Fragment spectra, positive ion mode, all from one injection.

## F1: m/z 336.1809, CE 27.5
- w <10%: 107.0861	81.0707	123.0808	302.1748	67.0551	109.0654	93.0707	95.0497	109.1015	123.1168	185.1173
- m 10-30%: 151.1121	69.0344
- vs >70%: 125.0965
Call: Ion formula C18H26NO5+; adduct and structure open. (p = 1.00).
Annotated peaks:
- 151.1121 = C10H15O+
- 125.0965 = C8H13O+
- 123.0808 = C8H11O+
- 107.0861 = C8H11+
- 81.0707 = C6H9+
- 69.0344 = C4H5O+

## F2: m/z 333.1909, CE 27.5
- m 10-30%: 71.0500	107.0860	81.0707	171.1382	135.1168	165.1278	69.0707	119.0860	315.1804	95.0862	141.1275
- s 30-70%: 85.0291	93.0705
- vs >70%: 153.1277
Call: C16H29O7+; most likely C16H28O7 as [M+H]+. No structure assigned. (p = 0.98).
Annotated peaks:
- 315.1804 = C16H27O6+ loss of H2O
- 171.1382 = C10H19O2+
- 165.1278 = C11H17O+
- 153.1277 = C10H17O+
- 141.1275 = C9H17O+
- 135.1168 = C10H15+
- 119.0860 = C9H11+
- 107.0860 = C8H11+
- 95.0862 = C7H11+
- 93.0705 = C7H9+
- 85.0291 = C4H5O2+
- 81.0707 = C6H9+
- 71.0500 = C4H7O+
- 69.0707 = C5H9+

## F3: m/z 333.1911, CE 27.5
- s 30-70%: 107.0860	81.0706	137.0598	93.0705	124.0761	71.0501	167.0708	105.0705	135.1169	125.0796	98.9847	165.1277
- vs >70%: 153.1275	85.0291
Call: Best formula C16H28O7 as [M+H]+; not identified further.
Annotated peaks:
- 167.0708 = C9H11O3+
- 165.1277 = C11H17O+
- 153.1275 = C10H17O+
- 137.0598 = C8H9O2+
- 135.1169 = C10H15+
- 107.0860 = C8H11+
- 105.0705 = C8H9+
- 93.0705 = C7H9+
- 85.0291 = C4H5O2+
- 81.0706 = C6H9+
- 71.0501 = C4H7O+

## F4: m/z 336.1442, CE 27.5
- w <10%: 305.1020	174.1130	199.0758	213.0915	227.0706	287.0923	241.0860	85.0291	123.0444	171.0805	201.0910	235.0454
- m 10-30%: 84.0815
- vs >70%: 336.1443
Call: C17H22NO6+; most likely C17H21NO6 as [M+H]+. No structure assigned. (p = 0.85).
Annotated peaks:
- 336.1443 = C17H22NO6+ (precursor)
- 305.1020 = C16H17O6+ loss of CH5N
- 287.0923 = C16H15O5+ loss of CH7NO
- 241.0860 = C15H13O3+ loss of C2H9NO3
- 227.0706 = C14H11O3+
- 213.0915 = C14H13O2+
- 201.0910 = C13H13O2+
- 199.0758 = C13H11O2+
- 174.1130 = C8H16NO3+
- 171.0805 = C12H11O+
- 123.0444 = C7H7O2+
- 85.0291 = C4H5O2+
- 84.0815 = C5H10N+

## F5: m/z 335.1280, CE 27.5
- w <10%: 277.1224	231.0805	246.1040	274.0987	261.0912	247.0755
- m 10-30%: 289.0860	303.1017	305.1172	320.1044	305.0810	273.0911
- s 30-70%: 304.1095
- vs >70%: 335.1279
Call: Ion formula C21H19O4+; adduct and structure open. (p = 1.00).
Annotated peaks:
- 335.1279 = C21H19O4+ (precursor)
- 320.1044 = C20H16O4+•
- 305.1172 = C20H17O3+ loss of CH2O
- 305.0810 = C19H13O4+ loss of C2H6
- 304.1095 = C20H16O3+•
- 303.1017 = C20H15O3+ loss of CH4O
- 289.0860 = C19H13O3+ loss of C2H6O
- 277.1224 = C19H17O2+ loss of C2H2O2
- 274.0987 = C19H14O2+•
- 273.0911 = C19H13O2+ loss of C2H6O2
- 261.0912 = C18H13O2+ loss of C3H6O2
- 247.0755 = C17H11O2+ loss of C4H8O2
- 246.1040 = C18H14O+•
- 231.0805 = C17H11O+

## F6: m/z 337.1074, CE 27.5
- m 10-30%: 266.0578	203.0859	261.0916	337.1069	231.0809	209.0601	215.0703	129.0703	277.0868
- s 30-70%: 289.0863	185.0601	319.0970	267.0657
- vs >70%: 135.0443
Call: Putatively Sesamin (C20H18O6, [M+H-H2O]+): c1cc2c(cc1C1OCC3C(c4ccc5c(c4)OCO5)OCC13)OCO2. Compound class: Lignans, neolignans and related compounds > Furanoid lignans.
Annotated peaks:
- 337.1069 = C20H17O5+ (precursor)
- 319.0970 = C20H15O4+ loss of H2O
- 289.0863 = C19H13O3+ loss of CH4O2
- 277.0868 = C18H13O3+ loss of C2H4O2
- 267.0657 = C16H11O4+ loss of C4H6O
- 266.0578 = C16H10O4+•
- 261.0916 = C18H13O2+ loss of C2H4O3
- 231.0809 = C17H11O+
- 215.0703 = C13H11O3+
- 209.0601 = C14H9O2+
- 203.0859 = C16H11+
- 185.0601 = C12H9O2+
- 135.0443 = C8H7O2+
- 129.0703 = C10H9+

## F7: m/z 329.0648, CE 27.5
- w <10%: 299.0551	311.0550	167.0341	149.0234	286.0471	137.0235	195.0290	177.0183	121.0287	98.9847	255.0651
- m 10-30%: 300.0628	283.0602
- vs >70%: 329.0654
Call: C17H13O7+; most likely C17H12O7 as [M+H]+. No structure assigned. (p = 0.97).
Annotated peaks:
- 329.0654 = C17H13O7+ (precursor)
- 311.0550 = C17H11O6+ loss of H2O
- 300.0628 = C16H12O6+•
- 299.0551 = C16H11O6+ loss of CH2O
- 286.0471 = C15H10O6+•
- 283.0602 = C16H11O5+ loss of CH2O2
- 255.0651 = C15H11O4+ loss of C2H2O3
- 195.0290 = C9H7O5+
- 177.0183 = C9H5O4+
- 167.0341 = C8H7O4+
- 149.0234 = C8H5O3+
- 137.0235 = C7H5O3+
- 121.0287 = C7H5O2+

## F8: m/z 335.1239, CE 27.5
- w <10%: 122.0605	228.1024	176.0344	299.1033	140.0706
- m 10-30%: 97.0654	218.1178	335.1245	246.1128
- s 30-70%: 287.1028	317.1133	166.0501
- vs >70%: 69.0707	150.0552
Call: Ion formula C16H19N2O6+; adduct and structure open. (p = 0.95).
Annotated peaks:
- 335.1245 = C16H19N2O6+ (precursor)
- 317.1133 = C16H17N2O5+ loss of H2O
- 299.1033 = C16H15N2O4+ loss of 2 H2O
- 287.1028 = C15H15N2O4+ loss of CH4O2
- 246.1128 = C14H16NO3+ loss of C2H3NO3
- 228.1024 = C14H14NO2+
- 218.1178 = C13H16NO2+
- 176.0344 = C9H6NO3+
- 166.0501 = C8H8NO3+
- 150.0552 = C8H8NO2+
- 140.0706 = C7H10NO2+
- 122.0605 = C7H8NO+
- 97.0654 = C6H9O+
- 69.0707 = C5H9+

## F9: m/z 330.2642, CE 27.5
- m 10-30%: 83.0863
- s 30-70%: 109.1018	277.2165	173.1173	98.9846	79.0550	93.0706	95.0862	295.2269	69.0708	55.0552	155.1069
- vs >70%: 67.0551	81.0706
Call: C18H36NO4+; most likely C18H32O4 as [M+NH4]+. No structure assigned. (p = 0.97).
Annotated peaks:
- 295.2269 = C18H31O3+ loss of H2O + NH3
- 277.2165 = C18H29O2+ loss of 2 H2O + NH3
- 173.1173 = C9H17O3+
- 155.1069 = C9H15O2+
- 109.1018 = C8H13+
- 95.0862 = C7H11+
- 93.0706 = C7H9+
- 83.0863 = C6H11+
- 81.0706 = C6H9+
- 79.0550 = C6H7+
- 69.0708 = C5H9+
- 67.0551 = C5H7+
- 55.0552 = C4H7+

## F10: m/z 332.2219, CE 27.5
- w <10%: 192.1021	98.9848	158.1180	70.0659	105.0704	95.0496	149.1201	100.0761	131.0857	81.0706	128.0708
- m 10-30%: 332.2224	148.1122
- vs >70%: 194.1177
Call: Ion formula C20H30NO3+; adduct and structure open. (p = 1.00).
Annotated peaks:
- 332.2224 = C20H30NO3+ (precursor)
- 194.1177 = C11H16NO2+
- 192.1021 = C11H14NO2+
- 158.1180 = C8H16NO2+
- 148.1122 = C10H14N+

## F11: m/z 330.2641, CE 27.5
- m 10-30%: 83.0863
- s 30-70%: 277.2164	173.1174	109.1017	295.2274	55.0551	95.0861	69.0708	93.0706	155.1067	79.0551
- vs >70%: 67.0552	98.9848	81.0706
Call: C18H36NO4+; most likely C18H32O4 as [M+NH4]+. No structure assigned. (p = 0.96).
Annotated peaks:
- 295.2274 = C18H31O3+ loss of H2O + NH3
- 277.2164 = C18H29O2+ loss of 2 H2O + NH3
- 173.1174 = C9H17O3+
- 155.1067 = C9H15O2+
- 109.1017 = C8H13+
- 95.0861 = C7H11+
- 93.0706 = C7H9+
- 83.0863 = C6H11+
- 81.0706 = C6H9+
- 79.0551 = C6H7+
- 69.0708 = C5H9+
- 67.0552 = C5H7+
- 55.0551 = C4H7+

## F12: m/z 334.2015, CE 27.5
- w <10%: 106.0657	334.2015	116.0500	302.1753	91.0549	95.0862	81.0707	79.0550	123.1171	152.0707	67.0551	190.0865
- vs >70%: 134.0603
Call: Ion formula C19H28NO4+; adduct and structure open. Class: Benzene and substituted derivatives. (p = 0.97).
Annotated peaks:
- 334.2015 = C19H28NO4+ (precursor)
- 302.1753 = C18H24NO3+ loss of CH4O
- 134.0603 = C8H8NO+
- 116.0500 = C8H6N+
- 106.0657 = C7H8N+

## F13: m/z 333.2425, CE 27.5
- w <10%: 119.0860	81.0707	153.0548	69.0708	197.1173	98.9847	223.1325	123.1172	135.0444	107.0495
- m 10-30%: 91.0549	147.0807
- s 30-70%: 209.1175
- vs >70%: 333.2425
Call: C21H33O3+; most likely C21H32O3 as [M+H]+. No structure assigned. (p = 0.95).
Annotated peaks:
- 333.2425 = C21H33O3+ (precursor)
- 223.1325 = C13H19O3+
- 209.1175 = C12H17O3+
- 197.1173 = C11H17O3+
- 153.0548 = C8H9O3+
- 147.0807 = C10H11O+
- 135.0444 = C8H7O2+
- 123.1172 = C9H15+
- 119.0860 = C9H11+
- 107.0495 = C7H7O+
- 91.0549 = C7H7+
- 81.0707 = C6H9+
- 69.0708 = C5H9+

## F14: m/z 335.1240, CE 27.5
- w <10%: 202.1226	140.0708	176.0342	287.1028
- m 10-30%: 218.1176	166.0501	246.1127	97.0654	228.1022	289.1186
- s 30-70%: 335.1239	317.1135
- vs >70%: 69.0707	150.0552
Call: Ion formula C16H19N2O6+; adduct and structure open. (p = 0.95).
Annotated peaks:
- 335.1239 = C16H19N2O6+ (precursor)
- 317.1135 = C16H17N2O5+ loss of H2O
- 289.1186 = C15H17N2O4+ loss of CH2O2
- 287.1028 = C15H15N2O4+ loss of CH4O2
- 246.1127 = C14H16NO3+ loss of C2H3NO3
- 228.1022 = C14H14NO2+
- 218.1176 = C13H16NO2+
- 202.1226 = C13H16NO+
- 176.0342 = C9H6NO3+
- 166.0501 = C8H8NO3+
- 150.0552 = C8H8NO2+
- 140.0708 = C7H10NO2+
- 97.0654 = C6H9O+
- 69.0707 = C5H9+

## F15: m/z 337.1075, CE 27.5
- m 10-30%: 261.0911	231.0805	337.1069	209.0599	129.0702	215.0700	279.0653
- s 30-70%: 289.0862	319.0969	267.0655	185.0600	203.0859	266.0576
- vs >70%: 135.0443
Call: Sesamin, C20H18O6, [M+H-H2O]+, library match (level 2). SMILES c1cc2c(cc1C1OCC3C(c4ccc5c(c4)OCO5)OCC13)OCO2. Compound class: Lignans, neolignans and related compounds / Furanoid lignans.
Annotated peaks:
- 337.1069 = C20H17O5+ (precursor)
- 319.0969 = C20H15O4+ loss of H2O
- 289.0862 = C19H13O3+ loss of CH4O2
- 279.0653 = C17H11O4+ loss of C3H6O
- 267.0655 = C16H11O4+ loss of C4H6O
- 266.0576 = C16H10O4+•
- 261.0911 = C18H13O2+ loss of C2H4O3
- 231.0805 = C17H11O+
- 215.0700 = C13H11O3+
- 209.0599 = C14H9O2+
- 203.0859 = C16H11+
- 185.0600 = C12H9O2+
- 135.0443 = C8H7O2+
- 129.0702 = C10H9+

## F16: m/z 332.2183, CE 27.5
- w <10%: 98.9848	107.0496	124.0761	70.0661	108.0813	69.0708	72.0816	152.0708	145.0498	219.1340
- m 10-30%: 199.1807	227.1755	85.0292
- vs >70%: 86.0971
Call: C15H30N3O5+; most likely C15H29N3O5 as [M+H]+. No structure assigned. (p = 0.92).
Annotated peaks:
- 227.1755 = C12H23N2O2+
- 219.1340 = C9H19N2O4+
- 199.1807 = C11H23N2O+
- 152.0708 = C8H10NO2+
- 145.0498 = C6H9O4+
- 124.0761 = C7H10NO+
- 108.0813 = C7H10N+
- 107.0496 = C7H7O+
- 86.0971 = C5H12N+
- 85.0292 = C4H5O2+
- 72.0816 = C4H10N+
- 70.0661 = C4H8N+
- 69.0708 = C5H9+

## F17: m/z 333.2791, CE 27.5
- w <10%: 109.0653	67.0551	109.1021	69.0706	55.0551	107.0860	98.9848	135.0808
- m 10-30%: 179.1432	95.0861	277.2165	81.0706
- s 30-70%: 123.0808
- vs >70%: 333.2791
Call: Ion formula C22H37O2+; adduct and structure open. (p = 0.99).
Annotated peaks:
- 333.2791 = C22H37O2+ (precursor)
- 277.2165 = C18H29O2+ loss of C4H8
- 179.1432 = C12H19O+
- 135.0808 = C9H11O+
- 123.0808 = C8H11O+
- 109.1021 = C8H13+
- 109.0653 = C7H9O+
- 107.0860 = C8H11+
- 95.0861 = C7H11+
- 81.0706 = C6H9+
- 69.0706 = C5H9+
- 67.0551 = C5H7+
- 55.0551 = C4H7+

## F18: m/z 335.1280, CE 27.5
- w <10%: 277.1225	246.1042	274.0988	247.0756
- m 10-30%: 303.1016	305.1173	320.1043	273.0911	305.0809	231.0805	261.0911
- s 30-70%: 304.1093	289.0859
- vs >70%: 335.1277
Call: Ion formula C21H19O4+; adduct and structure open. (p = 1.00).
Annotated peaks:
- 335.1277 = C21H19O4+ (precursor)
- 320.1043 = C20H16O4+•
- 305.1173 = C20H17O3+ loss of CH2O
- 305.0809 = C19H13O4+ loss of C2H6
- 304.1093 = C20H16O3+•
- 303.1016 = C20H15O3+ loss of CH4O
- 289.0859 = C19H13O3+ loss of C2H6O
- 277.1225 = C19H17O2+ loss of C2H2O2
- 274.0988 = C19H14O2+•
- 273.0911 = C19H13O2+ loss of C2H6O2
- 261.0911 = C18H13O2+ loss of C3H6O2
- 247.0756 = C17H11O2+ loss of C4H8O2
- 246.1042 = C18H14O+•
- 231.0805 = C17H11O+

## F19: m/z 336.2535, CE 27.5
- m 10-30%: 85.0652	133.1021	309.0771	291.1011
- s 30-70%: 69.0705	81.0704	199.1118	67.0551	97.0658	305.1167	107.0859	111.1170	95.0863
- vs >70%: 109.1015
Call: Ion formula C20H34NO3+; adduct and structure open. (p = 1.00).
Annotated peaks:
- 133.1021 = C10H13+
- 111.1170 = C8H15+
- 109.1015 = C8H13+
- 107.0859 = C8H11+
- 97.0658 = C6H9O+
- 95.0863 = C7H11+
- 85.0652 = C5H9O+
- 81.0704 = C6H9+
- 69.0705 = C5H9+
- 67.0551 = C5H7+

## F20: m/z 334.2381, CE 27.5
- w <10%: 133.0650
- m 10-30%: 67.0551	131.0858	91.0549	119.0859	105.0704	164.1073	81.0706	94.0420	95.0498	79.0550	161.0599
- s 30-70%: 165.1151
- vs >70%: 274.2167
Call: Ion formula C20H32NO3+; adduct and structure open. (p = 1.00).
Annotated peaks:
- 274.2167 = C18H28NO+ loss of C2H4O2
- 165.1151 = C10H15NO+•
- 164.1073 = C10H14NO+
- 161.0599 = C10H9O2+
- 133.0650 = C9H9O+
- 131.0858 = C10H11+
- 119.0859 = C9H11+
- 105.0704 = C8H9+
- 95.0498 = C6H7O+
- 94.0420 = C6H6O+•
- 91.0549 = C7H7+
- 81.0706 = C6H9+
- 79.0550 = C6H7+
- 67.0551 = C5H7+

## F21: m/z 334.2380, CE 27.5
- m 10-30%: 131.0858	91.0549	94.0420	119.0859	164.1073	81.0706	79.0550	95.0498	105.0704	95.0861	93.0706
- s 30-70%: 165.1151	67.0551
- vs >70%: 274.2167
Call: Ion formula C20H32NO3+; adduct and structure open. (p = 1.00).
Annotated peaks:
- 274.2167 = C18H28NO+ loss of C2H4O2
- 165.1151 = C10H15NO+•
- 164.1073 = C10H14NO+
- 131.0858 = C10H11+
- 119.0859 = C9H11+
- 105.0704 = C8H9+
- 95.0861 = C7H11+
- 95.0498 = C6H7O+
- 94.0420 = C6H6O+•
- 93.0706 = C7H9+
- 91.0549 = C7H7+
- 81.0706 = C6H9+
- 79.0550 = C6H7+
- 67.0551 = C5H7+

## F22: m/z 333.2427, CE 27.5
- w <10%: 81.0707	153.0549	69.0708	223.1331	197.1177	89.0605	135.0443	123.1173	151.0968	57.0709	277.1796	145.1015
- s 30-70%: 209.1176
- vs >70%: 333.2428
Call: C21H33O3+; most likely C21H32O3 as [M+H]+. No structure assigned. (p = 0.96).
Annotated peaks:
- 333.2428 = C21H33O3+ (precursor)
- 277.1796 = C17H25O3+ loss of C4H8
- 223.1331 = C13H19O3+
- 209.1176 = C12H17O3+
- 197.1177 = C11H17O3+
- 153.0549 = C8H9O3+
- 145.1015 = C11H13+
- 135.0443 = C8H7O2+
- 123.1173 = C9H15+
- 81.0707 = C6H9+
- 69.0708 = C5H9+
- 57.0709 = C4H9+

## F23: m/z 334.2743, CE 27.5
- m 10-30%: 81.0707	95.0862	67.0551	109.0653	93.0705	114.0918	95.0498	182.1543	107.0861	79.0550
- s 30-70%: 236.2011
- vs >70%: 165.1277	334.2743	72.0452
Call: Ion formula C21H36NO2+; adduct and structure open. (p = 0.97).
Annotated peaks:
- 334.2743 = C21H36NO2+ (precursor)
- 236.2011 = C15H26NO+ loss of C6H10O
- 182.1543 = C11H20NO+
- 165.1277 = C11H17O+
- 114.0918 = C6H12NO+
- 109.0653 = C7H9O+
- 107.0861 = C8H11+
- 95.0862 = C7H11+
- 95.0498 = C6H7O+
- 93.0705 = C7H9+
- 81.0707 = C6H9+
- 79.0550 = C6H7+
- 72.0452 = C3H6NO+
- 67.0551 = C5H7+

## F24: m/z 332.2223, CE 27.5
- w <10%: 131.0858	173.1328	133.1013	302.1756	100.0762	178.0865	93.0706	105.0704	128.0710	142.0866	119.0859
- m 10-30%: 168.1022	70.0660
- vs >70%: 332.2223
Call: Ion formula C20H30NO3+; adduct and structure open. (p = 0.99).
Annotated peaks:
- 332.2223 = C20H30NO3+ (precursor)
- 302.1756 = C18H24NO3+ loss of C2H6
- 178.0865 = C10H12NO2+
- 173.1328 = C13H17+
- 168.1022 = C9H14NO2+
- 142.0866 = C7H12NO2+
- 133.1013 = C10H13+
- 131.0858 = C10H11+
- 128.0710 = C6H10NO2+
- 119.0859 = C9H11+
- 105.0704 = C8H9+
- 100.0762 = C5H10NO+
- 93.0706 = C7H9+
- 70.0660 = C4H8N+

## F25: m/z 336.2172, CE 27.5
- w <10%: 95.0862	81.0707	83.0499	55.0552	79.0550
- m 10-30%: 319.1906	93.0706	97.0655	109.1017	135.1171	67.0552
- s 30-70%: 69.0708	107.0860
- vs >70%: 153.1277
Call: C19H30NO4+; most likely C19H26O4 as [M+NH4]+. No structure assigned. (p = 0.94).
Annotated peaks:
- 319.1906 = C19H27O4+ loss of NH3
- 153.1277 = C10H17O+
- 135.1171 = C10H15+
- 109.1017 = C8H13+
- 107.0860 = C8H11+
- 97.0655 = C6H9O+
- 95.0862 = C7H11+
- 93.0706 = C7H9+
- 83.0499 = C5H7O+
- 81.0707 = C6H9+
- 79.0550 = C6H7+
- 69.0708 = C5H9+
- 67.0552 = C5H7+
- 55.0552 = C4H7+

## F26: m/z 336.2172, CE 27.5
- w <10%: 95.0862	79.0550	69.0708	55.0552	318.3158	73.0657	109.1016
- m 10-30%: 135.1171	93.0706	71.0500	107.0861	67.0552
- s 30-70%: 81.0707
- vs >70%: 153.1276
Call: C19H30NO4+; most likely C19H26O4 as [M+NH4]+. No structure assigned. (p = 0.96).
Annotated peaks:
- 153.1276 = C10H17O+
- 135.1171 = C10H15+
- 109.1016 = C8H13+
- 107.0861 = C8H11+
- 95.0862 = C7H11+
- 93.0706 = C7H9+
- 81.0707 = C6H9+
- 79.0550 = C6H7+
- 73.0657 = C4H9O+
- 71.0500 = C4H7O+
- 69.0708 = C5H9+
- 67.0552 = C5H7+
- 55.0552 = C4H7+

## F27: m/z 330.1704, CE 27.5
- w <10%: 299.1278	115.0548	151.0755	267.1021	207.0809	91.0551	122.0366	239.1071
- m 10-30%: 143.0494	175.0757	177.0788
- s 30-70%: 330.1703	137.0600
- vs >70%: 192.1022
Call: Putatively Reticuline (C19H23NO4, [M+H]+): COc1ccc(CC2c3cc(O)c(OC)cc3CCN2C)cc1O. (Organoheterocyclic compounds / Isoquinolines and derivatives).
Annotated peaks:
- 330.1703 = C19H24NO4+ (precursor)
- 299.1278 = C18H19O4+ loss of CH5N
- 267.1021 = C17H15O3+ loss of C2H9NO
- 239.1071 = C16H15O2+ loss of C3H9NO2
- 192.1022 = C11H14NO2+ (piece *C1c2cc(O)c(OC)cc2CCN1C)
- 177.0788 = C10H11NO2+•
- 175.0757 = C11H11O2+
- 151.0755 = C9H11O2+
- 143.0494 = C10H7O+
- 137.0600 = C8H9O2+ (piece *Cc1ccc(OC)c(O)c1)
- 115.0548 = C9H7+
- 91.0551 = C7H7+ benzyl/tropylium

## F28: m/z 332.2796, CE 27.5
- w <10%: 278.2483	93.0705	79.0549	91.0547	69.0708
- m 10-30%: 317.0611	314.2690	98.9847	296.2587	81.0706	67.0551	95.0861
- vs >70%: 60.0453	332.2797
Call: C18H38NO4+; most likely C18H37NO4 as [M+H]+. No structure assigned. (p = 0.92).
Structure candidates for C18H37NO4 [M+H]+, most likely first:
- OCC(O)CCCCCCCCCCC1CCC(O)C(CO)N1 (14%)
- something else (86%)
Annotated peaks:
- 332.2797 = C18H38NO4+ (precursor)
- 314.2690 = C18H36NO3+ loss of H2O
- 296.2587 = C18H34NO2+ loss of 2 H2O
- 278.2483 = C18H32NO+ loss of 3 H2O
- 95.0861 = C7H11+
- 93.0705 = C7H9+
- 91.0547 = C7H7+
- 81.0706 = C6H9+
- 79.0549 = C6H7+
- 69.0708 = C5H9+
- 67.0551 = C5H7+
- 60.0453 = C2H6NO+

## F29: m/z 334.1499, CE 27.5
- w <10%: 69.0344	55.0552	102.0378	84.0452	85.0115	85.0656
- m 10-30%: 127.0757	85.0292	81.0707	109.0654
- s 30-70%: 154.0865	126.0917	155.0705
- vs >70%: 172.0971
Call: Ion formula C14H24NO8+; adduct and structure open. (p = 1.00).
Annotated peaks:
- 172.0971 = C8H14NO3+
- 155.0705 = C8H11O3+
- 154.0865 = C8H12NO2+
- 127.0757 = C7H11O2+
- 126.0917 = C7H12NO+
- 109.0654 = C7H9O+
- 85.0656 = C5H9O+
- 85.0292 = C4H5O2+
- 84.0452 = C4H6NO+
- 81.0707 = C6H9+
- 69.0344 = C4H5O+
- 55.0552 = C4H7+

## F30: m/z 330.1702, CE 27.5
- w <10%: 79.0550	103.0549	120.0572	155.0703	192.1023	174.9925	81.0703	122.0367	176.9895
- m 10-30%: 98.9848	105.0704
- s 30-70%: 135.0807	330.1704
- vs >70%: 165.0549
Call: Ion formula C19H24NO4+; adduct and structure open. Class: Amaryllidaceae alkaloids. (p = 1.00).
Annotated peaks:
- 330.1704 = C19H24NO4+ (precursor)
- 165.0549 = C9H9O3+
- 135.0807 = C9H11O+
- 105.0704 = C8H9+
- 103.0549 = C8H7+
- 79.0550 = C6H7+

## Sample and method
Source given for the study: Zanthoxylum armatum
Acquired on: Q Exactive
Title: Reference metabolome of Zanthoxylum armatum, several tissues, redundant spectra removed
